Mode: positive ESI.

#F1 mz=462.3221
71.049, 2 "C4H7O+"
83.049, 3 "C5H7O+"
107.086, 3 "C8H11+"
125.096, 5 "C8H13O+"
290.211, 4 "C18H28NO2+"
416.316, 3 "C26H42NO3+"
426.303, 4 "C27H40NO3+"
444.312, 27 "C27H42NO4+"
445.314, 4
462.322, 100 "precursor"
Interpretation: Precursor ion composition C27H44NO5+; no structure assigned. RT = 4.7 min

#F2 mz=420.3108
81.070, 4 "C6H9+"
95.086, 4 "C7H11+"
107.086, 4 "C8H11+"
123.042, 6
123.080, 4 "C8H11O+"
125.096, 4 "C8H13O+"
133.101, 4 "C10H13+"
261.147, 4
402.302, 13 "C25H40NO3+"
420.312, 100 "precursor"
Interpretation: Composition C25H42NO4+; not identified further. Estimated probability 0.99. RT = 4.7 min

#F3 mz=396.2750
81.070, 32 "C6H9+"
95.086, 27 "C7H11+"
107.086, 33 "C8H11+"
109.101, 55 "C8H13+"
123.081, 27 "C8H11O+"
125.096, 73 "C8H13O+"
172.133, 100 "C9H18NO2+"
189.128, 28 "C13H17O+"
224.165, 30 "C13H22NO2+"
314.195, 37 "C16H28NO5+"
Interpretation: Likely formula C22H37NO5 ([M+H]+, ion C22H38NO5+). Estimated probability 0.82. RT = 4.7 min

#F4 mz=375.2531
81.070, 22 "C6H9+"
93.070, 10 "C7H9+"
95.085, 13 "C7H11+"
107.085, 12 "C8H11+"
119.086, 10 "C9H11+"
121.101, 21 "C9H13+"
145.101, 11 "C11H13+"
339.231, 11 "C23H31O2+"
357.243, 10
375.255, 100 "precursor"
Interpretation: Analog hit: Prorenoate | CC12CCC(=O)C=C1C1CC1C1C2CCC2(C)C1CCC2(O)CCC(=O)O | [M+H]+ | delta +2.0157 | +H2. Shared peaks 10, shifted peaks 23. That gives C23H34O4 ([M+H]+). The link is tentative. RT = 4.7 min

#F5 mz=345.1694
81.070, 14 "C6H9+"
83.086, 12 "C6H11+"
95.086, 20 "C7H11+"
107.085, 13 "C8H11+"
125.096, 18 "C8H13O+"
167.071, 17 "C9H11O3+"
199.076, 14 "C13H11O2+"
229.086, 17 "C14H13O3+"
327.158, 18 "C20H23O4+"
345.169, 100 "precursor"
Interpretation: Composition C20H25O5+; not identified further. Estimated probability 1.00. RT = 4.8 min

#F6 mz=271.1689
67.055, 13 "C5H7+"
81.070, 23 "C6H9+"
91.054, 16 "C7H7+"
93.070, 18 "C7H9+"
109.101, 17 "C8H13+"
129.070, 14 "C10H9+"
133.101, 18 "C10H13+"
151.112, 17 "C10H15O+"
215.107, 32 "C14H15O2+"
271.170, 100 "precursor"
Interpretation: Composition C18H23O2+; not identified further. Estimated probability 0.99. RT = 4.8 min

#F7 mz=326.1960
81.070, 9 "C6H9+"
95.086, 10 "C7H11+"
98.097, 14 "C6H12N+"
108.081, 7 "C7H10N+"
109.065, 7 "C7H9O+"
126.091, 10 "C7H12NO+"
140.107, 21 "C8H14NO+"
154.086, 100 "C8H12NO2+"
172.097, 13 "C8H14NO3+"
326.197, 11 "precursor"
Interpretation: Ion formula probably C17H28NO5+. Estimated probability 0.78. RT = 4.8 min

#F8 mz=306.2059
81.070, 8 "C6H9+"
93.070, 9 "C7H9+"
95.086, 8 "C7H11+"
107.086, 8 "C8H11+"
119.085, 8 "C9H11+"
180.102, 10 "C10H14NO2+"
185.136, 11
288.196, 100 "C18H26NO2+"
289.180, 9 "C18H25O3+"
306.206, 97 "precursor"
Interpretation: Composition C18H28NO3+; not identified further. Estimated probability 0.99. RT = 4.8 min

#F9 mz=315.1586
81.070, 12 "C6H9+"
95.086, 16 "C7H11+"
131.086, 10 "C10H11+"
137.060, 19 "C8H9O2+"
169.065, 21 "C12H9O+"
201.092, 20 "C13H13O2+"
213.092, 11 "C14H13O2+"
215.107, 10 "C14H15O2+"
297.149, 15 "C19H21O3+"
315.159, 100 "precursor"
Interpretation: Composition C19H23O4+; not identified further. Estimated probability 0.97. RT = 4.9 min

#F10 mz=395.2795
81.070, 25 "C6H9+"
93.070, 21 "C7H9+"
95.085, 19 "C7H11+"
99.044, 18 "C5H7O2+"
107.086, 23 "C8H11+"
109.101, 31 "C8H13+"
119.086, 17 "C9H11+"
125.096, 100 "C8H13O+"
133.101, 35 "C10H13+"
151.112, 26 "C10H15O+"
Interpretation: Composition C23H39O5+; not identified further. Estimated probability 1.00. RT = 4.9 min

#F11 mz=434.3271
93.070, 1 "C7H9+"
95.086, 1 "C7H11+"
99.044, 1 "C5H7O2+"
107.086, 1 "C8H11+"
109.101, 1 "C8H13+"
125.096, 2 "C8H13O+"
398.306, 1 "C26H40NO2+"
416.317, 11 "C26H42NO3+"
417.320, 1
434.327, 100 "precursor"
Interpretation: Composition C26H44NO4+; not identified further. Estimated probability 0.99. RT = 4.9 min

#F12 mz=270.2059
67.055, 8 "C5H7+"
69.070, 8 "C5H9+"
71.086, 9 "C5H11+"
81.070, 12 "C6H9+"
95.086, 17 "C7H11+"
109.101, 9 "C8H13+"
224.201, 29 "C14H26NO+"
242.212, 81 "C14H28NO2+"
252.196, 33 "C15H26NO2+"
270.206, 100 "precursor"
Interpretation: Composition C15H28NO3+; not identified further. Estimated probability 0.99. RT = 5.0 min

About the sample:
Organism or sample type: Homo sapiens
Acquired on: Q Exactive
Preparation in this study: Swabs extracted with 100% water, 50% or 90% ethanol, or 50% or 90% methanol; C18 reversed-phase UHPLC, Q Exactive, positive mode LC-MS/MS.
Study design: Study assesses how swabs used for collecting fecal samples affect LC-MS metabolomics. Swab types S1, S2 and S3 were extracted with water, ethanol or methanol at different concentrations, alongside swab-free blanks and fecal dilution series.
Material: feces
Swab type: S3
Method: C18 RP-UHPLC Q Exactive positive
Extract: 50% ethanol
Study: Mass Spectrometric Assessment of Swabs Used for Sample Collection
